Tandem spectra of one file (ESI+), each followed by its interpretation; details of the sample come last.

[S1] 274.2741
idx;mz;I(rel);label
1;274.2746;100;C16H36NO2+ (precursor)
2;256.2629;18;C16H34NO+
3;88.0754;8;
4;106.0862;5;
5;230.2459;5;
6;123.0803;4;
7;272.3211;3;
8;257.2652;3;
9;95.0495;3;
10;102.0905;3;
11;212.2386;3;C14H30N+
12;254.2457;3;
13;70.0659;3;
14;116.9722;3;
Best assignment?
Ion formula C16H36NO2+; adduct and structure open. RT = 13.2 min

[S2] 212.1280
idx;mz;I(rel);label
1;110.0965;100;C7H12N+
2;111.0808;71;C7H11O+
3;96.0817;58;C6H10N+
4;93.0705;43;C7H9+
5;112.0760;32;C6H10NO+
6;153.0900;30;
7;91.0556;23;C7H7+
8;94.0656;18;C6H8N+
9;137.0950;17;
10;97.0837;15;
11;95.0506;15;C6H7O+
12;152.1061;14;
13;170.1157;12;
14;154.0883;11;C8H12NO2+
What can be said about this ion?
Ion formula C11H18NO3+; adduct and structure open. RT = 13.1 min

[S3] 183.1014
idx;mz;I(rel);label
1;123.0803;100;
2;125.0582;13;
3;95.0849;11;C7H11+
4;119.0864;8;C9H11+
5;121.1023;8;
6;107.0512;8;C7H7O+
7;79.0543;7;C6H7+
8;137.0936;6;
9;108.0597;6;
10;116.9713;5;
11;166.9857;5;
12;91.0532;4;
Annotation?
Ion formula C10H15O3+; adduct and structure open. RT = 10.4 min

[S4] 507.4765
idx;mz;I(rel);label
1;109.1012;100;C8H13+
2;123.1169;71;
3;123.0806;65;
4;151.1486;61;C11H19+
5;489.4667;56;C33H61O2+
6;97.0645;49;C6H9O+
7;123.0414;43;
8;137.1329;42;C10H17+
9;505.4566;41;
10;163.1481;41;C12H19+
11;99.0449;35;C5H7O2+
12;111.0798;34;C7H11O+
13;137.0960;34;
14;124.0868;33;
Which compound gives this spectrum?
Level 4: C33H62O3 | [M+H]+. RT = 10.5 min

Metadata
Organisms in the study include: Homo sapiens, Vigna unguiculata
MS platform: maXis
Extract: methanol
Project: legume consumption untargeted MS data
Tags: legume, foodomics, urine, human, food
